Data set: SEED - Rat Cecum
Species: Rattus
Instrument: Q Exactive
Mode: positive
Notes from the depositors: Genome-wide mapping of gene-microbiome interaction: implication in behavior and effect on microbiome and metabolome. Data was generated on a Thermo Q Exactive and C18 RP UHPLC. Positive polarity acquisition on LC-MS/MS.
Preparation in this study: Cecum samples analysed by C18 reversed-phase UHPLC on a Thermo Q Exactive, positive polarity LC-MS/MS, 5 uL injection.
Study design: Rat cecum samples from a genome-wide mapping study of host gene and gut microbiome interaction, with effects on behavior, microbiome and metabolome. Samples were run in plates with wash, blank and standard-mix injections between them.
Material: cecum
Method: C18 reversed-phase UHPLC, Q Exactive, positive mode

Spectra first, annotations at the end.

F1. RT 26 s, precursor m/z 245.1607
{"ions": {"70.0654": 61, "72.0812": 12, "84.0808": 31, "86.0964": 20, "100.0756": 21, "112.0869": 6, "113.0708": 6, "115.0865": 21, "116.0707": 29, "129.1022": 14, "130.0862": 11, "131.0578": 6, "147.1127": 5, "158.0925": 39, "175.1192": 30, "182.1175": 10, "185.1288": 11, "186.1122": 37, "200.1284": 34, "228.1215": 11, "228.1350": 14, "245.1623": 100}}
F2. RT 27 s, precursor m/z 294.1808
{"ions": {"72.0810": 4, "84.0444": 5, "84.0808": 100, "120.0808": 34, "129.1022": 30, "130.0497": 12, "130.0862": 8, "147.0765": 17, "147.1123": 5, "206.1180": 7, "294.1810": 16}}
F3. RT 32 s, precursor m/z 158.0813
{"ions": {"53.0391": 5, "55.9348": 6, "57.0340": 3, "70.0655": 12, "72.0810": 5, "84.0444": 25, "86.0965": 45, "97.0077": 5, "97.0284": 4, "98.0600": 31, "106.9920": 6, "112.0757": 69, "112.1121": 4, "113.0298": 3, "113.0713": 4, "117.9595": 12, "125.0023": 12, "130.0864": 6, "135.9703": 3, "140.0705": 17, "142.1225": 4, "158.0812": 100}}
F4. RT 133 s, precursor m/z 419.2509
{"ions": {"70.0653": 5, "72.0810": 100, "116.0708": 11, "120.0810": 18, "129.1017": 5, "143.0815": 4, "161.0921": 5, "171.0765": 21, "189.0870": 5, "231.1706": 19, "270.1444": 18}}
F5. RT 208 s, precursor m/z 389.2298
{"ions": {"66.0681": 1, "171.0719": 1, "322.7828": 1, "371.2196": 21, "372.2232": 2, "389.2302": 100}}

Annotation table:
F1 (245.1607): Tentative: C4:0 N-Acyl Arginine (C10H20N4O3, [M+H]+), CCCC(=O)NC(CCCN=C(N)N)C(=O)O, or a close isomer.
F2 (294.1808): C15H24N3O3+; most likely C15H23N3O3 as [M+H]+. No structure assigned. Likely class: Carboxylic acids and derivatives.
Structure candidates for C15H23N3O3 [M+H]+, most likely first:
Lysylphenylalanine, NCCCCC(N)C(=O)NC(Cc1ccccc1)C(=O)O 47%
phenylalanyllysine, NCCCCC(NC(=O)C(N)Cc1ccccc1)C(=O)O 11%
none of these 42%
F3 (158.0813): Ion formula C7H12NO3+; adduct and structure open.
Structure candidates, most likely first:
2-(ethylamino)pentanedioic acid, CCNC(CCC(=O)O)C(=O)O as [M+H-H2O]+ 10%
1-ethyl-5-oxopyrrolidine-2-carboxylic acid, CCN1C(=O)CCC1C(=O)O as [M+H]+ 6%
none of these 84%
F4 (419.2509): C18H35N4O7+; most likely C18H34N4O7 as [M+H]+. No structure assigned.
Structure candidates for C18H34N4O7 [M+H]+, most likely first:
CC(C)CC(NC(=O)C(NC(=O)C(NC(=O)C(N)CO)C(C)O)C(C)C)C(=O)O 22%
CCC(C)C(NC(=O)C(NC(=O)C(NC(=O)C(N)CO)C(C)O)C(C)C)C(=O)O (in silico) 3%
none of these 75%
F5 (389.2298): C21H34NaO5+; most likely C21H34O5 as [M+Na]+. No structure assigned. Likely class: Fatty Acyls. (p = 0.90).
Structure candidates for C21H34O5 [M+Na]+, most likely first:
Arbaprostil, CCCCCC(C)(O)C=CC1C(O)CC(=O)C1CC=CCCCC(=O)O 44%
15(R)-15-methyl Prostaglandin D2, CCCCCC(C)(O)C=CC1C(=O)CC(O)C1CC=CCCCC(=O)O 7%
CCCCC(C)C(O)C=CC1C(O)CC(=O)C1CC=CCCCC(=O)O 5%
none of these 44%
